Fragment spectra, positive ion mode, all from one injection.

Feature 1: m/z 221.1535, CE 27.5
55.0551,13 C4H7+
56.9656,7
67.0550,20 C5H7+
69.0707,12 C5H9+
79.0549,68 C6H7+
81.0706,39 C6H9+
83.0861,6 C6H11+
91.0548,44 C7H7+
93.0704,100 C7H9+
95.0498,12 C6H7O+
95.0860,22 C7H11+
105.0703,44 C8H9+
107.0860,76 C8H11+
109.0652,10 C7H9O+
117.0702,5 C9H9+
119.0858,39 C9H11+
121.1014,18 C9H13+
131.0856,9 C10H11+ (loss of C4H10O2)
133.1013,14 C10H13+ (loss of C4H8O2)
143.0856,9 C11H11+ (loss of C3H10O2)
159.1169,10 C12H15+ (loss of C2H6O2)
161.1326,31 C12H17+ (loss of C2H4O2)
175.1119,9 C12H15O+ (loss of C2H6O)
175.1487,7 C13H19+ (loss of CH2O2)
185.1327,16 C14H17+ (loss of 2 H2O)
203.1432,12 C14H19O+ (loss of H2O)
206.1617,7
221.1537,29 C14H21O2+ (precursor)
The ion is C14H21O2+.

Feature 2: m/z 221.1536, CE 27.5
55.0551,10 C4H7+
56.9656,10
67.0550,19 C5H7+
69.0706,12 C5H9+
79.0549,65 C6H7+
81.0705,44 C6H9+
83.0862,7 C6H11+
91.0548,44 C7H7+
93.0704,100 C7H9+
95.0497,14 C6H7O+
95.0861,20 C7H11+
105.0703,38 C8H9+
107.0859,68 C8H11+
109.0651,8 C7H9O+
119.0858,36 C9H11+
121.1014,18 C9H13+
131.0855,8 C10H11+ (loss of C4H10O2)
133.1012,10 C10H13+ (loss of C4H8O2)
143.0855,10 C11H11+ (loss of C3H10O2)
159.1168,7 C12H15+ (loss of C2H6O2)
161.0962,6 C11H13O+ (loss of C3H8O)
161.1325,29 C12H17+ (loss of C2H4O2)
175.0276,7
175.1481,9 C13H19+ (loss of CH2O2)
185.1325,16 C14H17+ (loss of 2 H2O)
193.0378,8
203.1432,12 C14H19O+ (loss of H2O)
221.1535,33 C14H21O2+ (precursor)
The ion is C14H21O2+.

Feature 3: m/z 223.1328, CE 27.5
67.0550,21 C5H7+
69.0342,23 C4H5O+
79.0548,26 C6H7+
83.0497,39 C5H7O+
91.0547,56 C7H7+
93.0704,100 C7H9+
95.0495,28 C6H7O+
95.0861,27 C7H11+
105.0703,37 C8H9+
107.0494,21 C7H7O+
107.0860,43 C8H11+
119.0860,29 C9H11+
121.0650,81 C8H9O+
121.1013,47 C9H13+
131.0686,52
135.0805,21 C9H11O+ (loss of C4H8O2)
135.1162,20 C10H15+ (loss of C3H4O3)
139.0754,20 C8H11O2+ (loss of C5H8O)
145.1011,28 C11H13+ (loss of C2H6O3)
149.0960,58 C10H13O+ (loss of C3H6O2)
159.1171,37 C12H15+ (loss of CH2O2 + H2O)
163.1113,28 C11H15O+ (loss of C2H4O2)
175.1118,20 C12H15O+ (loss of CH4O2)
177.0744,47
177.1273,26 C12H17O+ (loss of CH2O2)
187.1115,25 C13H15O+ (loss of 2 H2O)
205.1223,54 C13H17O2+ (loss of H2O)
223.1330,96 C13H19O3+ (precursor)
The ion is C13H19O3+.

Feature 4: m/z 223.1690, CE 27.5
55.0550,8 C4H7+
67.0550,61 C5H7+
69.0707,7 C5H9+
79.0549,14 C6H7+
81.0705,96 C6H9+
83.0860,3
91.0546,6 C7H7+
93.0703,21 C7H9+
95.0495,3
95.0860,100 C7H11+
105.0703,5 C8H9+
107.0858,20 C8H11+
109.1015,38 C8H13+
119.0858,4 C9H11+
121.1013,21 C9H13+
123.0805,4 C8H11O+
123.1171,6 C9H15+
131.0855,8
135.0802,4 C9H11O+ (loss of C5H12O)
135.1170,5 C10H15+ (loss of C4H8O2)
145.1012,9 C11H13+ (loss of C3H10O2)
149.0958,5 C10H13O+ (loss of C4H10O)
159.1170,3
161.1322,4
163.1482,12 C12H19+ (loss of C2H4O2)
187.1480,17 C14H19+ (loss of 2 H2O)
205.1588,10 C14H21O+ (loss of H2O)
223.1689,24 C14H23O2+ (precursor)
The ion is C14H23O2+.

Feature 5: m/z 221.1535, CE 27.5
53.0395,6 C4H5+
55.0551,15 C4H7+
67.0550,18 C5H7+
69.0707,12 C5H9+
79.0549,74 C6H7+
81.0706,44 C6H9+
83.0861,6 C6H11+
85.0655,5 C5H9O+
91.0548,52 C7H7+
93.0704,100 C7H9+
95.0496,13 C6H7O+
95.0861,18 C7H11+
105.0703,40 C8H9+
107.0859,78 C8H11+
109.0651,8 C7H9O+
117.0703,7 C9H9+
119.0858,39 C9H11+
121.1014,17 C9H13+
131.0856,8 C10H11+ (loss of C4H10O2)
133.1014,13 C10H13+ (loss of C4H8O2)
143.0857,9 C11H11+ (loss of C3H10O2)
159.1170,9 C12H15+ (loss of C2H6O2)
161.1326,33 C12H17+ (loss of C2H4O2)
175.1119,6 C12H15O+ (loss of C2H6O)
175.1480,8 C13H19+ (loss of CH2O2)
185.1325,17 C14H17+ (loss of 2 H2O)
203.1429,11 C14H19O+ (loss of H2O)
221.1536,24 C14H21O2+ (precursor)
The ion is C14H21O2+.

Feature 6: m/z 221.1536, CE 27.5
55.0551,18 C4H7+
56.9657,12
67.0551,31 C5H7+
69.0708,17 C5H9+
79.0549,67 C6H7+
81.0706,60 C6H9+
83.0862,11 C6H11+
91.0548,47 C7H7+
93.0705,100 C7H9+
95.0497,67 C6H7O+
95.0861,32 C7H11+
97.0652,9 C6H9O+
105.0703,47 C8H9+
107.0860,75 C8H11+
109.0650,12 C7H9O+
119.0859,41 C9H11+
121.0650,10 C8H9O+
121.1016,19 C9H13+
123.0808,9 C8H11O+ (loss of C6H10O)
131.0856,9 C10H11+ (loss of C4H10O2)
133.1013,19 C10H13+ (loss of C4H8O2)
159.1164,10 C12H15+ (loss of C2H6O2)
161.1328,32 C12H17+ (loss of C2H4O2)
175.1485,12 C13H19+ (loss of CH2O2)
185.1326,20 C14H17+ (loss of 2 H2O)
203.1430,11 C14H19O+ (loss of H2O)
217.0746,9
221.1537,46 C14H21O2+ (precursor)
The ion is C14H21O2+.

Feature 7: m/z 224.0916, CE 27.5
56.9657,5
72.0815,7 C4H10N+
84.0815,5 C5H10N+
86.0607,3
91.0547,10 C7H7+
95.0610,10
105.0703,12 C8H9+
107.0497,10 C7H7O+
110.0604,3
115.0545,5 C9H7+
117.0575,8
118.0655,4 C8H8N+
119.0493,5 C8H7O+
119.0688,4
121.0649,4 C8H9O+
132.0809,100 C9H10N+ (loss of C2H4O4)
133.0648,5 C9H9O+ (loss of C2H5NO3)
136.0760,6 C8H10NO+ (loss of C3H4O3)
147.0440,4 C9H7O2+ (loss of C2H7NO2)
160.0759,10 C10H10NO+ (loss of CH2O2 + H2O)
160.0955,4
161.0595,6 C10H9O2+ (loss of CH5NO2)
161.0799,3
175.0393,4
178.0861,69 C10H12NO2+ (loss of CH2O2)
206.0816,7 C11H12NO3+ (loss of H2O)
207.0652,6 C11H11O4+ (loss of NH3)
224.0919,12 C11H14NO4+ (precursor)
C11H14NO4+; most likely C11H13NO4 as [M+H]+. No structure assigned.

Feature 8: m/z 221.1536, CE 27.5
53.0395,7 C4H5+
55.0551,11 C4H7+
56.9655,5
67.0550,15 C5H7+
69.0707,11 C5H9+
79.0549,63 C6H7+
81.0705,48 C6H9+
91.0548,40 C7H7+
93.0704,100 C7H9+
95.0496,11 C6H7O+
95.0861,19 C7H11+
105.0703,41 C8H9+
107.0859,73 C8H11+
109.0649,7 C7H9O+
119.0858,37 C9H11+
121.1013,19 C9H13+
131.0856,9 C10H11+ (loss of C4H10O2)
133.1013,16 C10H13+ (loss of C4H8O2)
143.0857,8 C11H11+ (loss of C3H10O2)
159.1168,8 C12H15+ (loss of C2H6O2)
161.1325,36 C12H17+ (loss of C2H4O2)
175.1119,8 C12H15O+ (loss of C2H6O)
175.1477,7 C13H19+ (loss of CH2O2)
185.1326,19 C14H17+ (loss of 2 H2O)
203.1437,11 C14H19O+ (loss of H2O)
206.1622,5
217.0746,6
221.1538,27 C14H21O2+ (precursor)
The ion is C14H21O2+.

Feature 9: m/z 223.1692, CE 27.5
55.0551,10 C4H7+
56.9657,12
67.0551,49 C5H7+
69.0707,7 C5H9+
79.0549,23 C6H7+
81.0342,7 C5H5O+
81.0706,100 C6H9+
83.0499,7 C5H7O+
91.0546,11 C7H7+
93.0704,23 C7H9+
95.0497,26 C6H7O+
95.0861,91 C7H11+
105.0704,7 C8H9+
107.0495,4 C7H7O+
107.0860,16 C8H11+
109.1015,26 C8H13+
117.0701,6 C9H9+
121.1014,10 C9H13+
131.0857,8
135.1170,4 C10H15+ (loss of C4H8O2)
145.1013,6 C11H13+ (loss of C3H10O2)
149.0122,7
159.1172,5 C12H15+ (loss of C2H8O2)
163.1117,4 C11H15O+ (loss of C3H8O)
167.0226,5
187.1487,5 C14H19+ (loss of 2 H2O)
205.1222,4
223.1684,12 C14H23O2+ (precursor)
The ion is C14H23O2+.

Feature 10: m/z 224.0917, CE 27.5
55.0550,4 C4H7+
83.0862,7 C6H11+
91.0547,12 C7H7+
93.0706,2
103.0548,4
117.0577,3
118.0419,2
118.0654,10 C8H8N+
119.0734,3
120.0812,3
121.0651,11 C8H9O+
146.0600,100 C9H8NO+ (loss of C2H6O3)
147.0443,2
161.0599,2
164.0706,14 C9H10NO2+ (loss of C2H4O2)
178.0862,49 C10H12NO2+ (loss of CH2O2)
192.0655,18 C10H10NO3+ (loss of CH4O)
207.0642,2
210.0762,21 C10H12NO4+ (loss of CH2)
224.0917,3 C11H14NO4+ (precursor)
C11H14NO4+; most likely C11H13NO4 as [M+H]+. No structure assigned. Likely class: Carboxylic acids and derivatives.
Ranked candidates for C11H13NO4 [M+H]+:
- 2-amino-3-(3-methoxycarbonylphenyl)propanoic acid, COC(=O)c1cccc(CC(N)C(=O)O)c1 (0.21)
- 2-amino-3-(4-methoxycarbonylphenyl)propanoic acid, COC(=O)c1ccc(CC(N)C(=O)O)cc1 (0.05)
- other (0.74)

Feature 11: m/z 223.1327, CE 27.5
55.0551,9 C4H7+
67.0550,18 C5H7+
69.0706,9 C5H9+
79.0549,12 C6H7+
81.0341,15 C5H5O+
81.0705,22 C6H9+
83.0498,5 C5H7O+
83.0862,4 C6H11+
85.0292,4 C4H5O2+
91.0548,11 C7H7+
93.0704,12 C7H9+
94.0419,5 C6H6O+•
95.0497,22 C6H7O+
95.0860,15 C7H11+
105.0704,6 C8H9+
107.0495,9 C7H7O+
107.0858,5 C8H11+
109.0650,4 C7H9O+
117.0699,6 C9H9+
121.0650,3 C8H9O+
121.1013,3 C9H13+
131.0857,6 C10H11+ (loss of C3H8O3)
135.1169,3 C10H15+ (loss of C3H4O3)
145.1008,3 C11H13+ (loss of C2H6O3)
159.1166,5 C12H15+ (loss of CH2O2 + H2O)
177.1278,4 C12H17O+ (loss of CH2O2)
205.1221,7 C13H17O2+ (loss of H2O)
223.1328,100 C13H19O3+ (precursor)
The ion is C13H19O3+.

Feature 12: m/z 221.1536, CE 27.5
53.0395,6 C4H5+
55.0551,13 C4H7+
67.0551,18 C5H7+
69.0706,10 C5H9+
79.0549,75 C6H7+
81.0706,47 C6H9+
83.0862,6 C6H11+
91.0549,44 C7H7+
93.0704,100 C7H9+
95.0498,14 C6H7O+
95.0861,20 C7H11+
105.0703,38 C8H9+
107.0860,77 C8H11+
109.0653,6 C7H9O+
119.0858,36 C9H11+
121.1014,18 C9H13+
123.0807,7 C8H11O+ (loss of C6H10O)
131.0856,7 C10H11+ (loss of C4H10O2)
133.1012,11 C10H13+ (loss of C4H8O2)
143.0855,9 C11H11+ (loss of C3H10O2)
147.1166,6 C11H15+ (loss of C3H6O2)
159.1172,8 C12H15+ (loss of C2H6O2)
161.0965,6 C11H13O+ (loss of C3H8O)
161.1326,31 C12H17+ (loss of C2H4O2)
175.1489,7 C13H19+ (loss of CH2O2)
185.1325,17 C14H17+ (loss of 2 H2O)
203.1435,12 C14H19O+ (loss of H2O)
221.1537,28 C14H21O2+ (precursor)
The ion is C14H21O2+.

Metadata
Species named by the depositors: Cucurbita moschata
Instrument: Q Exactive
Data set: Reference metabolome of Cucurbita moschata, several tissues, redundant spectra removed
